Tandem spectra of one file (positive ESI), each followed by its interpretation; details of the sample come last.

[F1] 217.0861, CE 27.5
217.0867 999 C13H13O3+ (precursor)
129.0701 899 C10H9+ (C3H4O3 lost)
187.0756 834 C12H11O2+ (CH2O lost)
157.0650 539 C11H9O+ (C2H4O2 lost)
141.0700 308 C11H9+ (C2H4O3 lost)
199.0758 230 C13H11O2+ (H2O lost)
155.0705 221
173.0814 218
111.0446 216 C6H7O2+
131.0858 191 C10H11+ (C3H2O3 lost)
189.0915 187 C12H13O2+ (CO lost)
159.0809 180 C11H11O+ (C2H2O2 lost)
169.0649 126 C12H9O+ (CH4O2 lost)
174.0679 122 C11H10O2+•
-> Ion formula C13H13O3+; adduct and structure open.

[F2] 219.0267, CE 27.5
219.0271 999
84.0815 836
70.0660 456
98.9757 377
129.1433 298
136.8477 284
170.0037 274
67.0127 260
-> Unknown.

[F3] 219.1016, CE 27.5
188.0834 999 C12H12O2+•
219.1015 631 C13H15O3+ (precursor)
204.0784 474 C12H12O3+•
145.0650 406 C10H9O+ (C3H6O2 lost)
173.0599 283 C11H9O2+ (C2H6O lost)
189.0549 262 C11H9O3+ (C2H6 lost)
189.0910 172 C12H13O2+ (CH2O lost)
159.0806 126 C11H11O+ (C2H4O2 lost)
174.0679 118 C11H10O2+•
58.0661 70
161.0599 65 C10H9O2+ (C3H6O lost)
143.0492 54 C10H7O+ (C3H8O2 lost)
158.0730 53
144.0571 46
-> Likely formula C13H14O3 ([M+H]+, ion C13H15O3+). Class: Naphthalenes.

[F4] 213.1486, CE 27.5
111.0445 999 C6H7O2+
181.1225 611 C11H17O2+ (CH4O lost)
125.0600 278 C7H9O2+ (C5H12O lost)
163.1120 229 C11H15O+ (CH6O2 lost)
135.1171 186 C10H15+ (C2H6O3 lost)
107.0860 172 C8H11+
145.1013 162 C11H13+ (CH8O3 lost)
135.0806 145 C9H11O+ (C3H10O2 lost)
55.0551 142 C4H7+
95.0861 106 C7H11+
93.0705 102 C7H9+
83.0499 80 C5H7O+
57.0708 76 C4H9+
85.0656 59 C5H9O+
-> Ion formula C12H21O3+; adduct and structure open.

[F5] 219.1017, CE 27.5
189.0912 999 C12H13O2+ (CH2O lost)
174.0678 575 C11H10O2+•
201.0911 458 C13H13O2+ (H2O lost)
151.0755 334 C9H11O2+ (C4H4O lost)
158.0729 207 C11H10O+•
81.0343 152 C5H5O+
159.0442 128 C10H7O2+ (C3H8O lost)
157.0651 83 C11H9O+ (C2H6O2 lost)
219.1017 75 C13H15O3+ (precursor)
191.1066 67 C12H15O2+ (CO lost)
129.0701 55 C10H9+ (C3H6O3 lost)
160.0885 50
203.1434 46
145.0649 33
-> Likely formula C13H14O3 ([M+H]+, ion C13H15O3+).

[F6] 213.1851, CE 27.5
177.1640 999 C13H21+ (2 H2O lost)
121.1016 525
107.0860 344 C8H11+
95.0862 338 C7H11+
99.0810 313 C6H11O+
69.0707 186 C5H9+
81.0707 183 C6H9+
195.0654 170
111.0809 159 C7H11O+
180.0419 159
213.1849 144 C13H25O2+ (precursor)
93.0705 141 C7H9+
195.1746 137 C13H23O+ (H2O lost)
135.1169 123 C10H15+ (C3H10O2 lost)
-> Ion formula C13H25O2+; adduct and structure open.

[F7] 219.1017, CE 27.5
189.0912 999 C12H13O2+ (CH2O lost)
174.0678 525 C11H10O2+•
201.0912 454 C13H13O2+ (H2O lost)
158.0728 208 C11H10O+•
151.0756 181 C9H11O2+ (C4H4O lost)
157.0652 103 C11H9O+ (C2H6O2 lost)
159.0443 99 C10H7O2+ (C3H8O lost)
81.0342 93 C5H5O+
203.1435 90
219.0984 86
191.1069 72 C12H15O2+ (CO lost)
58.0661 70
160.0884 63
177.0914 57 C11H13O2+ (C2H2O lost)
-> Likely formula C13H14O3 ([M+H]+, ion C13H15O3+).

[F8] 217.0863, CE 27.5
217.0865 999 C13H13O3+ (precursor)
129.0702 792 C10H9+ (C3H4O3 lost)
187.0757 749 C12H11O2+ (CH2O lost)
157.0651 412 C11H9O+ (C2H4O2 lost)
141.0701 376 C11H9+ (C2H4O3 lost)
199.0758 307 C13H11O2+ (H2O lost)
131.0859 242 C10H11+ (C3H2O3 lost)
159.0807 170 C11H11O+ (C2H2O2 lost)
169.0650 161 C12H9O+ (CH4O2 lost)
115.0547 94 C9H7+
128.0623 85 C10H8+•
155.0708 85
111.0446 78 C6H7O2+
173.0813 77
-> Ion formula C13H13O3+; adduct and structure open.
Possible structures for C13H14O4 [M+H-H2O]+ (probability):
- OCC1C(CO)C2c3cc4c(cc3C12)OCO4 0.12
- C=C1COCC1C(O)c1ccc2c(c1)OCO2 0.07
- C=C1COC(c2ccc3c(c2)OCO3)C1CO 0.06
- OC1c2cc3c(cc2CC2COCC21)OCO3 (in silico) 0.04
- not listed 0.71

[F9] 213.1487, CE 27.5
81.0706 999 C6H9+
67.0551 748 C5H7+
93.0705 569 C7H9+
149.1327 426 C11H17+ (CH2O2 + H2O lost)
79.0550 375 C6H7+
107.0860 307 C8H11+
95.0861 275 C7H11+
69.0708 243 C5H9+
83.0863 183 C6H11+
91.0549 182 C7H7+
159.1171 178 C12H15+ (3 H2O lost)
55.0552 166 C4H7+
97.0654 159 C6H9O+
135.1169 158 C10H15+ (C2H6O3 lost)
-> Ion formula C12H21O3+; adduct and structure open.
Possible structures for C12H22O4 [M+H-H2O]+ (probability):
- Dodecanedioic acid, O=C(O)CCCCCCCCCCC(=O)O 0.13
- not listed 0.87

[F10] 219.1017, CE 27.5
189.0912 999 C12H13O2+ (CH2O lost)
174.0678 551 C11H10O2+•
201.0911 496 C13H13O2+ (H2O lost)
158.0728 231 C11H10O+•
159.0442 167 C10H7O2+ (C3H8O lost)
151.0755 139 C9H11O2+ (C4H4O lost)
58.0660 132
161.0601 93 C10H9O2+ (C3H6O lost)
157.0649 92 C11H9O+ (C2H6O2 lost)
131.0493 71 C9H7O+ (C4H8O2 lost)
81.0343 60 C5H5O+
201.0554 49
129.0703 42 C10H9+ (C3H6O3 lost)
219.1019 33 C13H15O3+ (precursor)
-> Likely formula C13H14O3 ([M+H]+, ion C13H15O3+).

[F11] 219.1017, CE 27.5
219.1015 999 C13H15O3+ (precursor)
189.0912 735 C12H13O2+ (CH2O lost)
174.0678 555 C11H10O2+•
129.0701 313 C10H9+ (C3H6O3 lost)
201.0911 289 C13H13O2+ (H2O lost)
131.0858 286 C10H11+ (C3H4O3 lost)
141.0700 256 C11H9+ (C2H6O3 lost)
159.0807 233 C11H11O+ (C2H4O2 lost)
157.0651 171 C11H9O+ (C2H6O2 lost)
158.0728 152 C11H10O+•
186.0676 138 C12H10O2+•
169.0646 103 C12H9O+ (CH6O2 lost)
58.0661 100
175.0756 96 C11H11O2+ (C2H4O lost)
-> Ion formula C13H15O3+; adduct and structure open.

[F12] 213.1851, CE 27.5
95.0862 999 C7H11+
177.1641 599 C13H21+ (2 H2O lost)
81.0707 542 C6H9+
121.1015 474
107.0861 374 C8H11+
109.1016 363 C8H13+
137.1327 271 C10H17+ (C3H8O2 lost)
93.0705 265 C7H9+
83.0863 255 C6H11+
69.0707 223 C5H9+
123.1172 183 C9H15+ (C4H10O2 lost)
67.0551 181 C5H7+
71.0500 172 C4H7O+
55.0552 169 C4H7+
-> Likely formula C13H24O2 ([M+H]+, ion C13H25O2+).

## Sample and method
Species named by the depositors: Zanthoxylum armatum
Mass spectrometer: Q Exactive
Dataset: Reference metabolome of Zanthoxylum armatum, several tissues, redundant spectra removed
